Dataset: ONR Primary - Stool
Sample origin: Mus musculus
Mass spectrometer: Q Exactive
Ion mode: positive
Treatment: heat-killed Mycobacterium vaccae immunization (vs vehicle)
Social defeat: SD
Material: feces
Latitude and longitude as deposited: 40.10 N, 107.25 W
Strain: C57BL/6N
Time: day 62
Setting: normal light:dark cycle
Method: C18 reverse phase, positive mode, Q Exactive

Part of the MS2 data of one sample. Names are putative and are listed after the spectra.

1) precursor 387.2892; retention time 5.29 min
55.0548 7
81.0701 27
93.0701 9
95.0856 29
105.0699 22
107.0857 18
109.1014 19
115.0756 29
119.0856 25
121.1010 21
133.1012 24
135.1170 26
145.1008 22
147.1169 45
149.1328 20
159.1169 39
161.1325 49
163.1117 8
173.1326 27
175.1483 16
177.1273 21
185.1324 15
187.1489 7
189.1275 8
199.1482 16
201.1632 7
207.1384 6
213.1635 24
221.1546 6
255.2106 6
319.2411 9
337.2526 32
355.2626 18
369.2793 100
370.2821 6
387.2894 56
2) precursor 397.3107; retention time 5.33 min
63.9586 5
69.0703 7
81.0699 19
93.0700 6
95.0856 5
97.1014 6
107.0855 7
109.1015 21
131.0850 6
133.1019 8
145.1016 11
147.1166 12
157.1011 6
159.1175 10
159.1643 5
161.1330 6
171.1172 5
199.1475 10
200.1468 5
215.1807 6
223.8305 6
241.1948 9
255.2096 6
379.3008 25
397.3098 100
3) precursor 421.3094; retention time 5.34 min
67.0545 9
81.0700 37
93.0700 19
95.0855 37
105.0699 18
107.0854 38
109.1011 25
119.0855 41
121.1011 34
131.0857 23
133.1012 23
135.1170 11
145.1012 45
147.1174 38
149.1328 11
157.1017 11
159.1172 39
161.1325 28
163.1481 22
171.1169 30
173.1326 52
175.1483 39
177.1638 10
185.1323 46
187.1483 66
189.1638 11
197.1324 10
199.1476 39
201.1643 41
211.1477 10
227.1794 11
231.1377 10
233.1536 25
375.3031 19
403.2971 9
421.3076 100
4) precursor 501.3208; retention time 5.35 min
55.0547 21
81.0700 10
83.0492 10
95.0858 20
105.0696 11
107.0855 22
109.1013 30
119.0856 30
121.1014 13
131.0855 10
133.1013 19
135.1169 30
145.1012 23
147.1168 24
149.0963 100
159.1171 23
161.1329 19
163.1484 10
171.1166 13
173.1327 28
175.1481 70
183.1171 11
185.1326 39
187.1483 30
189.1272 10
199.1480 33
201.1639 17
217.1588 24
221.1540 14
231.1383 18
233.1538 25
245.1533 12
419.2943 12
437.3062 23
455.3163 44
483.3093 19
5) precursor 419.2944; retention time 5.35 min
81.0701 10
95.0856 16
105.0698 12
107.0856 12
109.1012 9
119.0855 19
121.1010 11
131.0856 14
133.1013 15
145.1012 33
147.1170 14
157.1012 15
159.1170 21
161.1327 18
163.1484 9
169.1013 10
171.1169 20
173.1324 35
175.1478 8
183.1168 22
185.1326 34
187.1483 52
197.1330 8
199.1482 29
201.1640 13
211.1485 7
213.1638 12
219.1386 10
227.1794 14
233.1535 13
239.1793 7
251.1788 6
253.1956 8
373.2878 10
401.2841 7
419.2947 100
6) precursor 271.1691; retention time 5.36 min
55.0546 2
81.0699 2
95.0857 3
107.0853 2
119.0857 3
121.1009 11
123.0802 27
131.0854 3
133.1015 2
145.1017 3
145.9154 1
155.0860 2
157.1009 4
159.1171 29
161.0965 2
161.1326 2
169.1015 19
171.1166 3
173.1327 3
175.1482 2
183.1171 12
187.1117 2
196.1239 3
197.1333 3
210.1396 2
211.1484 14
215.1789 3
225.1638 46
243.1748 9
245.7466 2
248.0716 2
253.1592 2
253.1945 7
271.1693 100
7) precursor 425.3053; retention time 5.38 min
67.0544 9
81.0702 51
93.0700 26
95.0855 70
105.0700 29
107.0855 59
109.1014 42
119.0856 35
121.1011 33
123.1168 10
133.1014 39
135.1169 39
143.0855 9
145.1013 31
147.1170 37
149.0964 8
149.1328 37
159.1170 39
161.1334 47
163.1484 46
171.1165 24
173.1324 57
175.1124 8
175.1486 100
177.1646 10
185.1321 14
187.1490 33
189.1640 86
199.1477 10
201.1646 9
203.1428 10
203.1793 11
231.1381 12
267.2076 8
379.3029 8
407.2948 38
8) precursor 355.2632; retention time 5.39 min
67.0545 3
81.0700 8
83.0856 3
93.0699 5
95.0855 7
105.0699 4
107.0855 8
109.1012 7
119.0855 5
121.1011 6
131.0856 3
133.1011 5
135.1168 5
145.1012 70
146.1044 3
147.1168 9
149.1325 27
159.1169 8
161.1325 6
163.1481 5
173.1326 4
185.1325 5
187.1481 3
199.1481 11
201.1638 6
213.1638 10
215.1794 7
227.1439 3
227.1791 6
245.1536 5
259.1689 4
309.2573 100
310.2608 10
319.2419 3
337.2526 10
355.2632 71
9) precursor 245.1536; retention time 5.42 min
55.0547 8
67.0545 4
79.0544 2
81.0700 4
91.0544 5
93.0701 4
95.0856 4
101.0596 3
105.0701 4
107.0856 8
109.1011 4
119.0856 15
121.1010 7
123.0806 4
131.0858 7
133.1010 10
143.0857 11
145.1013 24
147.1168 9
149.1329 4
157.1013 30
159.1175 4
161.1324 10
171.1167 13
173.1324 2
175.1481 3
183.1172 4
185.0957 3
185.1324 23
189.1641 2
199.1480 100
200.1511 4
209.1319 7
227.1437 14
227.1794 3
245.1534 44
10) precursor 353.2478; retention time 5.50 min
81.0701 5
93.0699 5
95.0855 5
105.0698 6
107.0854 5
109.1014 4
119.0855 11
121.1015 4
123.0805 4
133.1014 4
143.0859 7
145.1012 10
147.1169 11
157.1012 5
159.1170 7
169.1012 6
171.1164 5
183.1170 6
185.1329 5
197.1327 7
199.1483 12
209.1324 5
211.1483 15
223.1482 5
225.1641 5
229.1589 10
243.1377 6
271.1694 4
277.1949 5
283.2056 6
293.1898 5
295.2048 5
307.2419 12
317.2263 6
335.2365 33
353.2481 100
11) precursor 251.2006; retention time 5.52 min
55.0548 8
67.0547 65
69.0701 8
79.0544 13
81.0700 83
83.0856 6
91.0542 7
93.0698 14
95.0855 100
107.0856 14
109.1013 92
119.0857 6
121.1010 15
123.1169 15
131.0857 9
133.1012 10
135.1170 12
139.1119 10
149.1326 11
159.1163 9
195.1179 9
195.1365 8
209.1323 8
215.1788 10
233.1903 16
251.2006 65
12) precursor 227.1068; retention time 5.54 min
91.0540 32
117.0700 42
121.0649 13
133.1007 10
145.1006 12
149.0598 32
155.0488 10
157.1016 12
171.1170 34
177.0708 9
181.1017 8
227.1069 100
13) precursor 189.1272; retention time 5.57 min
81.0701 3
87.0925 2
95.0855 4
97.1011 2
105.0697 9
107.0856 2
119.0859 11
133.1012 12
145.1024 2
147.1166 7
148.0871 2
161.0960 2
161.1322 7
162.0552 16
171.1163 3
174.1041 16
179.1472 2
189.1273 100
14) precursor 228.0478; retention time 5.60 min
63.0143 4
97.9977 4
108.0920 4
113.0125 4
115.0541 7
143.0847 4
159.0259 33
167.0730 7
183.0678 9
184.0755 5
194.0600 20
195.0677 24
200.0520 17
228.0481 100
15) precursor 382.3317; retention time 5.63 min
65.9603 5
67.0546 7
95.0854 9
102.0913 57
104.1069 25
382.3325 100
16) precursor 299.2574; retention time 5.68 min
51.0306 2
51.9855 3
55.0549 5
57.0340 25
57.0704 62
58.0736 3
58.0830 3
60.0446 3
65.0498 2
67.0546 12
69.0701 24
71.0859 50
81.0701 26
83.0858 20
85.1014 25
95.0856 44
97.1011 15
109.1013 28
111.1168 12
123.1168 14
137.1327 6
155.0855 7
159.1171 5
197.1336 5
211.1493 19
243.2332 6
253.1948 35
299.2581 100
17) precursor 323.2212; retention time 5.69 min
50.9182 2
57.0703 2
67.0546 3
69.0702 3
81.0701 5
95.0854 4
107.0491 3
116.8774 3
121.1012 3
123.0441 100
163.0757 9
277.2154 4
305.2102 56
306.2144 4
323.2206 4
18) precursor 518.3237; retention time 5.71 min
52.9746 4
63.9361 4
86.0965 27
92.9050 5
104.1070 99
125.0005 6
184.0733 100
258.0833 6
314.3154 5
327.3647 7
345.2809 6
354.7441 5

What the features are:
1 (387.2892): Composition C25H39O3+; not identified further.
Peaks: 387.2894 = C25H39O3+ (precursor) | 369.2793 = C25H37O2+ | 355.2626 = C24H35O2+ | 337.2526 = C24H33O+ | 319.2411 = C24H31+ | 255.2106 = C19H27+ | 221.1546 = C14H21O2+ | 213.1635 = C16H21+ | 207.1384 = C13H19O2+ | 201.1632 = C15H21+ | 199.1482 = C15H19+ | 189.1275 = C13H17O+ | 187.1489 = C14H19+ | 185.1324 = C14H17+ | 177.1273 = C12H17O+ | 175.1483 = C13H19+ | 173.1326 = C13H17+ | 163.1117 = C11H15O+ | 161.1325 = C12H17+ | 159.1169 = C12H15+ | 149.1328 = C11H17+ | 147.1169 = C11H15+ | 145.1008 = C11H13+ | 135.1170 = C10H15+ | 133.1012 = C10H13+ | 121.1010 = C9H13+ | 119.0856 = C9H11+ | 115.0756 = C6H11O2+ | 109.1014 = C8H13+ | 107.0857 = C8H11+ | 105.0699 = C8H9+ | 95.0856 = C7H11+ | 93.0701 = C7H9+ | 81.0701 = C6H9+ | 55.0548 = C4H7+
2 (397.3107): Composition C27H41O2+; not identified further.
Peaks: 397.3098 = C27H41O2+ (precursor) | 379.3008 = C27H39O+ | 241.1948 = C18H25+ | 199.1475 = C15H19+ | 171.1172 = C13H15+ | 161.1330 = C12H17+ | 159.1175 = C12H15+ | 157.1011 = C12H13+ | 147.1166 = C11H15+ | 145.1016 = C11H13+ | 133.1019 = C10H13+ | 131.0850 = C10H11+ | 109.1015 = C8H13+ | 107.0855 = C8H11+ | 97.1014 = C7H13+ | 95.0856 = C7H11+ | 93.0700 = C7H9+ | 81.0699 = C6H9+ | 69.0703 = C5H9+
3 (421.3094): Composition C29H41O2+; not identified further.
Peaks: 421.3076 = C29H41O2+ (precursor) | 375.3031 = C28H39+ | 233.1536 = C15H21O2+ | 231.1377 = C15H19O2+ | 227.1794 = C17H23+ | 211.1477 = C16H19+ | 201.1643 = C15H21+ | 199.1476 = C15H19+ | 197.1324 = C15H17+ | 189.1638 = C14H21+ | 187.1483 = C14H19+ | 185.1323 = C14H17+ | 177.1638 = C13H21+ | 175.1483 = C13H19+ | 173.1326 = C13H17+ | 171.1169 = C13H15+ | 163.1481 = C12H19+ | 161.1325 = C12H17+ | 159.1172 = C12H15+ | 157.1017 = C12H13+ | 149.1328 = C11H17+ | 147.1174 = C11H15+ | 145.1012 = C11H13+ | 135.1170 = C10H15+ | 133.1012 = C10H13+ | 131.0857 = C10H11+ | 121.1011 = C9H13+ | 119.0855 = C9H11+ | 109.1011 = C8H13+ | 107.0854 = C8H11+ | 105.0699 = C8H9+ | 95.0855 = C7H11+ | 93.0700 = C7H9+ | 81.0700 = C6H9+ | 67.0545 = C5H7+
4 (501.3208): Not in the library, but it fragments like ilexgeninA (CC1CCC2(C(=O)O)CCC3(C)C(=CCC4C5(C)CCC(O)C(C)(C(=O)O)C5CCC43C)C2C1(C)O) offset by -2.0157 = -H2. Likely C30H44O6, observed as [M+H]+. The scaffold is a hypothesis.
Peaks: 483.3093 = C30H43O5+ | 437.3062 = C29H41O3+ | 419.2943 = C29H39O2+ | 245.1533 = C16H21O2+ | 221.1540 = C14H21O2+ | 217.1588 = C15H21O+ | 201.1639 = C15H21+ | 199.1480 = C15H19+ | 187.1483 = C14H19+ | 185.1326 = C14H17+ | 183.1171 = C14H15+ | 175.1481 = C13H19+ | 173.1327 = C13H17+ | 171.1166 = C13H15+ | 163.1484 = C12H19+ | 161.1329 = C12H17+ | 159.1171 = C12H15+ | 147.1168 = C11H15+ | 145.1012 = C11H13+ | 135.1169 = C10H15+ | 133.1013 = C10H13+ | 131.0855 = C10H11+ | 121.1014 = C9H13+ | 119.0856 = C9H11+ | 109.1013 = C8H13+ | 107.0855 = C8H11+ | 105.0696 = C8H9+ | 95.0858 = C7H11+ | 81.0700 = C6H9+
5 (419.2944): Composition C29H39O2+; not identified further.
Peaks: 419.2947 = C29H39O2+ (precursor) | 401.2841 = C29H37O+ | 373.2878 = C28H37+ | 253.1956 = C19H25+ | 251.1788 = C19H23+ | 239.1793 = C18H23+ | 233.1535 = C15H21O2+ | 227.1794 = C17H23+ | 219.1386 = C14H19O2+ | 213.1638 = C16H21+ | 211.1485 = C16H19+ | 201.1640 = C15H21+ | 199.1482 = C15H19+ | 197.1330 = C15H17+ | 187.1483 = C14H19+ | 185.1326 = C14H17+ | 183.1168 = C14H15+ | 175.1478 = C13H19+ | 173.1324 = C13H17+ | 171.1169 = C13H15+ | 169.1013 = C13H13+ | 163.1484 = C12H19+ | 161.1327 = C12H17+ | 159.1170 = C12H15+ | 157.1012 = C12H13+ | 147.1170 = C11H15+ | 145.1012 = C11H13+ | 133.1013 = C10H13+ | 131.0856 = C10H11+ | 121.1010 = C9H13+ | 119.0855 = C9H11+ | 109.1012 = C8H13+ | 107.0856 = C8H11+ | 105.0698 = C8H9+ | 95.0856 = C7H11+ | 81.0701 = C6H9+
6 (271.1691): Composition C18H23O2+; not identified further.
Peaks: 271.1693 = C18H23O2+ (precursor) | 243.1748 = C17H23O+ | 225.1638 = C17H21+ | 215.1789 = C16H23+ | 211.1484 = C16H19+ | 197.1333 = C15H17+ | 187.1117 = C13H15O+ | 183.1171 = C14H15+ | 173.1327 = C13H17+ | 171.1166 = C13H15+ | 169.1015 = C13H13+ | 159.1171 = C12H15+ | 157.1009 = C12H13+ | 155.0860 = C12H11+ | 145.1017 = C11H13+ | 133.1015 = C10H13+ | 131.0854 = C10H11+ | 123.0802 = C8H11O+ | 121.1009 = C9H13+ | 119.0857 = C9H11+ | 107.0853 = C8H11+ | 95.0857 = C7H11+ | 55.0546 = C4H7+
7 (425.3053): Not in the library, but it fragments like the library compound (CC(=CCCC(C)C1CCC2(C)C3=CCC4C(C)(C)C(=O)CCC4(C)C3CCC12C)C(=O)O) offset by -30.0470 = -C2H6. Formula C28H40O3, [M+H]+. The link is tentative.
Peaks: 407.2948 = C28H39O2+ | 203.1793 = C15H23+ | 201.1646 = C15H21+ | 199.1477 = C15H19+ | 189.1640 = C14H21+ | 187.1490 = C14H19+ | 185.1321 = C14H17+ | 175.1486 = C13H19+ | 175.1124 = C12H15O+ | 173.1324 = C13H17+ | 171.1165 = C13H15+ | 163.1484 = C12H19+ | 161.1334 = C12H17+ | 159.1170 = C12H15+ | 149.1328 = C11H17+ | 149.0964 = C10H13O+ | 147.1170 = C11H15+ | 145.1013 = C11H13+ | 143.0855 = C11H11+ | 135.1169 = C10H15+ | 133.1014 = C10H13+ | 123.1168 = C9H15+ | 121.1011 = C9H13+ | 119.0856 = C9H11+ | 109.1014 = C8H13+ | 107.0855 = C8H11+ | 105.0700 = C8H9+ | 95.0855 = C7H11+ | 93.0700 = C7H9+ | 81.0702 = C6H9+ | 67.0544 = C5H7+
8 (355.2632): Composition C24H35O2+; not identified further.
Peaks: 355.2632 = C24H35O2+ (precursor) | 337.2526 = C24H33O+ | 309.2573 = C23H33+ | 259.1689 = C17H23O2+ | 245.1536 = C16H21O2+ | 227.1791 = C17H23+ | 215.1794 = C16H23+ | 213.1638 = C16H21+ | 201.1638 = C15H21+ | 199.1481 = C15H19+ | 185.1325 = C14H17+ | 163.1481 = C12H19+ | 161.1325 = C12H17+ | 159.1169 = C12H15+ | 149.1325 = C11H17+ | 147.1168 = C11H15+ | 145.1012 = C11H13+ | 135.1168 = C10H15+ | 133.1011 = C10H13+ | 121.1011 = C9H13+ | 119.0855 = C9H11+ | 109.1012 = C8H13+ | 107.0855 = C8H11+ | 105.0699 = C8H9+ | 95.0855 = C7H11+ | 93.0699 = C7H9+ | 81.0700 = C6H9+
9 (245.1536): C16H21O2+; most likely C16H20O2 as [M+H]+. No structure assigned.
Structure candidates for C16H20O2 [M+H]+, most likely first: Fenestrel, CCC1C(c2ccccc2)=CCC(C(=O)O)C1C, p=0.18 | not listed, p=0.82
Peaks: 245.1534 = C16H21O2+ (precursor) | 227.1437 = C16H19O+ | 209.1319 = C16H17+ | 199.1480 = C15H19+ | 185.1324 = C14H17+ | 171.1167 = C13H15+ | 161.1324 = C12H17+ | 159.1175 = C12H15+ | 157.1013 = C12H13+ | 147.1168 = C11H15+ | 145.1013 = C11H13+ | 143.0857 = C11H11+ | 133.1010 = C10H13+ | 131.0858 = C10H11+ | 121.1010 = C9H13+ | 119.0856 = C9H11+ | 109.1011 = C8H13+ | 107.0856 = C8H11+ | 105.0701 = C8H9+ | 91.0544 = C7H7+ | 81.0700 = C6H9+ | 55.0547 = C4H7+
10 (353.2478): Composition C24H33O2+; not identified further.
Peaks: 353.2481 = C24H33O2+ (precursor) | 335.2365 = C24H31O+ | 317.2263 = C24H29+ | 307.2419 = C23H31+ | 295.2048 = C21H27O+ | 293.1898 = C21H25O+ | 283.2056 = C20H27O+ | 277.1949 = C21H25+ | 271.1694 = C18H23O2+ | 243.1377 = C16H19O2+ | 229.1589 = C16H21O+ | 225.1641 = C17H21+ | 223.1482 = C17H19+ | 211.1483 = C16H19+ | 209.1324 = C16H17+ | 199.1483 = C15H19+ | 197.1327 = C15H17+ | 185.1329 = C14H17+ | 183.1170 = C14H15+ | 171.1164 = C13H15+ | 169.1012 = C13H13+ | 159.1170 = C12H15+ | 157.1012 = C12H13+ | 147.1169 = C11H15+ | 145.1012 = C11H13+ | 143.0859 = C11H11+ | 133.1014 = C10H13+ | 123.0805 = C8H11O+ | 121.1015 = C9H13+ | 119.0855 = C9H11+ | 109.1014 = C8H13+ | 107.0854 = C8H11+ | 105.0698 = C8H9+ | 95.0855 = C7H11+ | 93.0699 = C7H9+ | 81.0701 = C6H9+
11 (251.2006): Composition C16H27O2+; not identified further.
Peaks: 251.2006 = C16H27O2+ (precursor) | 233.1903 = C16H25O+ | 215.1788 = C16H23+ | 149.1326 = C11H17+ | 139.1119 = C9H15O+ | 135.1170 = C10H15+ | 133.1012 = C10H13+ | 131.0857 = C10H11+ | 123.1169 = C9H15+ | 121.1010 = C9H13+ | 119.0857 = C9H11+ | 109.1013 = C8H13+ | 107.0856 = C8H11+ | 95.0855 = C7H11+ | 93.0698 = C7H9+ | 91.0542 = C7H7+ | 83.0856 = C6H11+ | 81.0700 = C6H9+ | 79.0544 = C6H7+ | 69.0701 = C5H9+ | 67.0547 = C5H7+ | 55.0548 = C4H7+
12 (227.1068): Composition C15H15O2+; not identified further.
Peaks: 227.1069 = C15H15O2+ (precursor) | 181.1017 = C14H13+ | 177.0708 = C14H9+ | 171.1170 = C13H15+ | 157.1016 = C12H13+ | 155.0488 = C11H7O+ | 149.0598 = C9H9O2+ | 145.1006 = C11H13+ | 121.0649 = C8H9O+ | 117.0700 = C9H9+ | 91.0540 = C7H7+
13 (189.1272): Composition C13H17O+; not identified further.
Peaks: 189.1273 = C13H17O+ (precursor) | 174.1041 = C12H14O+• | 171.1163 = C13H15+ | 161.1322 = C12H17+ | 161.0960 = C11H13O+ | 147.1166 = C11H15+ | 133.1012 = C10H13+ | 119.0859 = C9H11+ | 107.0856 = C8H11+ | 105.0697 = C8H9+ | 97.1011 = C7H13+ | 95.0855 = C7H11+ | 81.0701 = C6H9+
14 (228.0478): Composition C13H10NOS+; not identified further.
Peaks: 228.0481 = C13H10NOS+ (precursor) | 200.0520 = C12H10NS+ | 195.0677 = C13H9NO+• | 194.0600 = C13H8NO+ | 184.0755 = C12H10NO+ | 183.0678 = C12H9NO+• | 167.0730 = C12H9N+• | 159.0259 = C10H7S+ | 115.0541 = C9H7+
15 (382.3317): Composition C23H44NO3+; not identified further.
Peaks: 382.3325 = C23H44NO3+ (precursor) | 104.1069 = C5H14NO+ | 102.0913 = C5H12NO+ | 95.0854 = C7H11+ | 67.0546 = C5H7+
16 (299.2574): Composition C18H35O3+; not identified further.
Peaks: 299.2581 = C18H35O3+ (precursor) | 159.1171 = C12H15+ | 137.1327 = C10H17+ | 123.1168 = C9H15+ | 111.1168 = C8H15+ | 109.1013 = C8H13+ | 97.1011 = C7H13+ | 95.0856 = C7H11+ | 85.1014 = C6H13+ | 83.0858 = C6H11+ | 81.0701 = C6H9+ | 71.0859 = C5H11+ | 69.0701 = C5H9+ | 67.0546 = C5H7+ | 57.0704 = C4H9+ | 57.0340 = C3H5O+ | 55.0549 = C4H7+
17 (323.2212): C19H31O4+; most likely C19H30O4 as [M+H]+. No structure assigned.
Structure candidates for C19H30O4 [M+H]+, most likely first: O=C(O)CCCCCCCCCCCCc1cc(O)cc(O)c1 (in silico), p=0.17 | not listed, p=0.83
Peaks: 323.2206 = C19H31O4+ (precursor) | 305.2102 = C19H29O3+ | 163.0757 = C10H11O2+ | 123.0441 = C7H7O2+ | 81.0701 = C6H9+
18 (518.3237): Lipid: LPC 18:3 (C26H48NO7P, [M+H]+).
Peaks: 184.0733 = C5H15NO4P+ | 125.0005 = C2H6O4P+ | 104.1070 = C5H14NO+ | 86.0965 = C5H12N+
